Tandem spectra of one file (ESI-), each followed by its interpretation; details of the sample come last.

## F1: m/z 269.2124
57.0345 1 C3H5O-
59.0138 3 C2H3O2-
84.0217 2
116.9287 1
197.1914 1 C13H25O- (loss of C3H4O2)
223.2070 14 C15H27O- (loss of CH2O2)
251.2031 1
267.1988 1
269.2125 100 precursor
Annotation: Ion formula C16H29O3-; adduct and structure open. CE 27.5.

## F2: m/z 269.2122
58.0133 1
58.9813 1
59.0139 14 C2H3O2-
83.0499 1 C5H7O-
85.9911 1
113.0608 22 C6H9O2-
155.1441 8 C10H19O-
169.1605 3
182.0316 1
185.8627 1
251.2025 5
269.2125 100 precursor
Annotation: Ion formula C16H29O3-; adduct and structure open. CE 27.5.

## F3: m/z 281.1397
57.0346 53 C3H5O-
59.0139 27 C2H3O2-
83.0502 25 C5H7O-
87.0087 14 C3H3O3-
95.0503 12 C6H7O-
111.0816 15 C7H11O-
121.0659 13 C8H9O-
124.0528 32 C7H8O2-•
137.0609 11 C8H9O2-
137.0972 24 C9H13O-
139.0765 74 C8H11O2-
171.1181 46 C13H15-
189.1286 28 C13H17O- (loss of C2H4O4)
207.1392 17 C13H19O2- (loss of C2H2O3)
219.1396 20 C14H19O2- (loss of CH2O3)
237.1496 100 C14H21O3- (loss of CO2)
239.1288 32 C13H19O4- (loss of C2H2O)
281.1396 68 precursor
Annotation: C15H21O5-; most likely C15H22O5 as [M-H]-. No structure assigned. Likely class: Prenol lipids. CE 27.5.
Structure candidates for C15H22O5 [M-H]-, most likely first: CC(C=CC1(O)C2(C)COC1(C)CC(O)C2)=CC(=O)O: 0.43 | CC(C=CC1CC2(CO2)CC(CC(=O)O)O1)=CCCO: 0.09 | not listed: 0.48

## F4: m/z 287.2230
58.0060 1
59.0137 2 C2H3O2-
97.0660 4 C6H9O-
99.0816 8 C6H11O-
115.0766 3 C6H11O2-
127.0765 3 C7H11O2-
129.0917 2 C7H13O2-
141.1286 11 C9H17O-
143.0714 3 C7H11O3-
169.1235 3 C10H17O2-
171.1390 2 C10H19O2-
241.2168 2 C15H29O2- (loss of CH2O2)
249.1852 1
251.2012 1 C16H27O2- (loss of 2 H2O)
267.1969 2
269.2126 5 C16H29O3- (loss of H2O)
285.2075 7
287.2231 100 precursor
Annotation: Ion formula C16H31O4-; adduct and structure open. Likely class: Fatty Acyls. CE 27.5.

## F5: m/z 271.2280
197.1912 1
221.1914 1
223.2068 6 C15H27O- (loss of CH4O2)
225.2225 83 C15H29O- (loss of CH2O2)
253.2165 2
271.2280 100 precursor
Annotation: Ion formula C16H31O3-; adduct and structure open. Likely class: Fatty Acyls. CE 27.5.

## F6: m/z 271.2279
57.0344 3 C3H5O-
59.0137 2 C2H3O2-
71.0502 13 C4H7O-
72.0135 1
85.0658 2 C5H9O-
87.0447 1
92.1172 1
181.1599 1
183.1752 11 C12H23O- (loss of C4H8O2)
197.1911 17 C13H25O- (loss of C3H6O2)
209.1911 1
225.2227 30 C15H29O- (loss of CH2O2)
227.1014 1
253.2166 3 C16H29O2- (loss of H2O)
269.2124 4
271.2279 100 precursor
Annotation: Ion formula C16H31O3-; adduct and structure open. Likely class: Fatty Acyls. CE 27.5.

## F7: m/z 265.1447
59.0138 2
69.0346 55 C4H5O-
71.0502 18 C4H7O-
85.0295 1
97.0294 2 C5H5O2-
97.0658 6 C6H9O-
113.0244 6 C5H5O3-
121.0295 5 C7H5O2-
137.0970 3 C9H13O-
149.0972 3 C10H13O-
165.1285 9 C11H17O-
167.1078 3 C10H15O2- (loss of C5H6O2)
203.1452 3
205.1602 2
221.1183 2
221.1544 5 C14H21O2- (loss of CO2)
247.1339 8 C15H19O3- (loss of H2O)
265.1447 100 precursor
Annotation: Ion formula C15H21O4-; adduct and structure open. CE 27.5.

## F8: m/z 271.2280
59.0137 2 C2H3O2-
83.0500 2 C5H7O-
113.0972 3 C7H13O-
114.0642 1
141.1286 2 C9H17O-
225.2230 5 C15H29O- (loss of CH2O2)
235.2073 1 C16H27O- (loss of 2 H2O)
253.2173 2 C16H29O2- (loss of H2O)
269.2124 1
271.2279 100 precursor
Annotation: Ion formula C16H31O3-; adduct and structure open. Likely class: Fatty Acyls. CE 27.5.

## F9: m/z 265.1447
59.0137 9 C2H3O2-
93.0345 4 C6H5O-
96.9600 4
97.0293 7 C5H5O2-
97.0660 4 C6H9O-
123.0815 9 C8H11O-
137.0971 22 C9H13O-
149.0972 52 C10H13O-
167.0866 4 C13H11- (loss of C2H10O4)
167.1079 4 C10H15O2- (loss of C5H6O2)
185.1336 25 C14H17- (loss of CH4O4)
191.1449 15
199.1135 4 C14H15O- (loss of CH6O3)
203.1445 27 C14H19O- (loss of CH2O3)
205.1593 13
221.1551 9 C14H21O2- (loss of CO2)
227.1083 8
265.1447 100 precursor
Annotation: Ion formula C15H21O4-; adduct and structure open. Likely class: Prenol lipids. CE 27.5.

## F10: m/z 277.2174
59.0137 4 C2H3O2-
134.8949 2
147.0813 1 C10H11O-
200.0711 1
233.1913 1 C16H25O- (loss of C2H4O)
233.2290 1
277.2173 100 precursor
Annotation: Ion formula C18H29O2-; adduct and structure open. Likely class: Fatty Acyls. CE 27.5.

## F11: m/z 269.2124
57.0346 19 C3H5O-
59.0139 70 C2H3O2-
71.0139 8 C3H3O2-
169.1607 1
181.1595 1
197.1913 32 C13H25O- (loss of C3H4O2)
209.1915 2
225.2239 3
241.1807 1
251.2027 4
269.2125 100 precursor
Annotation: Ion formula C16H29O3-; adduct and structure open. Likely class: Fatty Acyls. CE 27.5.

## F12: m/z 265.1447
59.0138 4 C2H3O2-
71.0502 63 C4H7O-
95.0502 7 C6H7O-
97.0294 50 C5H5O2-
107.0865 3 C8H11-
111.0449 3 C6H7O2-
111.0816 30 C7H11O-
113.0608 2
123.0818 1
133.0661 7 C9H9O-
149.0971 37 C10H13O-
165.1281 3 C11H17O-
167.1078 26 C10H15O2- (loss of C5H6O2)
187.1130 10 C13H15O- (loss of C2H6O3)
203.1444 24 C14H19O- (loss of CH2O3)
221.1548 11 C14H21O2- (loss of CO2)
247.1342 36 C15H19O3- (loss of H2O)
265.1447 100 precursor
Annotation: Ion formula C15H21O4-; adduct and structure open. CE 27.5.

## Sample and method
Source given for the study: Zea mays
Instrument: Q Exactive
Dataset: Reference metabolome of Zea mays, several tissues, redundant spectra removed
